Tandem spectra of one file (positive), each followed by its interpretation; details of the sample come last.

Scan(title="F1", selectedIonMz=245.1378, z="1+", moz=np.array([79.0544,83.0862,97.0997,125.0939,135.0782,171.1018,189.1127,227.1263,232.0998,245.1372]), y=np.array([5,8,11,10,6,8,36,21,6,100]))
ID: The ion is C12H21O5+. Estimated probability 0.95. Retention time: 171 s.
Annotated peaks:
  79.0544 C6H7+
  83.0862 C6H11+
  171.1018 C9H15O3+
  189.1127 C9H17O4+
  227.1263 C12H19O4+
  245.1372 C12H21O5+ precursor

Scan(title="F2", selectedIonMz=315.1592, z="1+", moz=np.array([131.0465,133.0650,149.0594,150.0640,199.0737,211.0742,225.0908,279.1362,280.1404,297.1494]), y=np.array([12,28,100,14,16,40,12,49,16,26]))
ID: The ion is C19H23O4+. Estimated probability 1.00. Retention time: 190 s.
Annotated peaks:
  133.0650 C9H9O+
  149.0594 C9H9O2+
  211.0742 C14H11O2+
  225.0908 C15H13O2+
  279.1362 C19H19O2+
  297.1494 C19H21O3+

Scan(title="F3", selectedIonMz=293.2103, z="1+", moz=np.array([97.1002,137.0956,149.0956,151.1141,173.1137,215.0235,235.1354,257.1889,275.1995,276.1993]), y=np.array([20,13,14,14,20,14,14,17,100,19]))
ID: The ion is C18H29O3+. Estimated probability 0.99. Retention time: 284 s.
Annotated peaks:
  97.1002 C7H13+
  137.0956 C9H13O+
  149.0956 C10H13O+
  257.1889 C18H25O+
  275.1995 C18H27O2+

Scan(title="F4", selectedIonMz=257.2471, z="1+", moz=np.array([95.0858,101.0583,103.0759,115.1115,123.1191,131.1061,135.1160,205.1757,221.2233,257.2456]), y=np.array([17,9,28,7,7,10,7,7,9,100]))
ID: Likely formula C16H32O2 ([M+H]+, ion C16H33O2+). Class: Fatty Acyls. Estimated probability 0.98. Retention time: 452 s.
Ranked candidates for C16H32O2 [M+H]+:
  Methyl pentadecanoate, CCCCCCCCCCCCCCC(=O)OC (0.47)
  Tetradecyl acetate, CCCCCCCCCCCCCCOC(C)=O (0.03)
  not listed (0.50)
Annotated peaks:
  95.0858 C7H11+
  103.0759 C5H11O2+
  115.1115 C7H15O+
  131.1061 C7H15O2+
  135.1160 C10H15+
  257.2456 C16H33O2+ precursor

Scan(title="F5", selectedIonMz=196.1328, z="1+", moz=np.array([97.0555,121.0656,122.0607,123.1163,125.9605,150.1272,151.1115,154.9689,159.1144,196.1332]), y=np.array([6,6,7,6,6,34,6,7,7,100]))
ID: The ion is C11H18NO2+. Estimated probability 0.97. Retention time: 268 s.
Annotated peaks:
  121.0656 C8H9O+
  122.0607 C7H8NO+
  123.1163 C9H15+
  150.1272 C10H16N+
  151.1115 C10H15O+
  196.1332 C11H18NO2+ precursor

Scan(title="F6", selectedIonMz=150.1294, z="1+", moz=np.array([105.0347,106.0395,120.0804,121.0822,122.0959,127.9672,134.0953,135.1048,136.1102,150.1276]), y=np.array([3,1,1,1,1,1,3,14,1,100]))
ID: The ion is C10H16N+. Estimated probability 0.90. Retention time: 302 s.
Annotated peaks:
  120.0804 C8H10N+
  122.0959 C8H12N+
  134.0953 C9H12N+
  135.1048 C9H13N+•
  150.1276 C10H16N+ precursor

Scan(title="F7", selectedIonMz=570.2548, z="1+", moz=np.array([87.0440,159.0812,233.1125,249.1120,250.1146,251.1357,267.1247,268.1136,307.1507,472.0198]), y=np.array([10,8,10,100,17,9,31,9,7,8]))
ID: The ion is C27H40NO12+. Class: Lignan glycosides. Estimated probability 0.99. Retention time: 163 s.
Annotated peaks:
  87.0440 C4H7O2+
  159.0812 C11H11O+
  249.1120 C14H17O4+
  267.1247 C17H17NO2+•

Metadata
Sample origin: Homo sapiens
Instrument: maXis
This injection: material: feces
Study: Danone fermentation study
Tags: fecal, fermentation, fermented foods
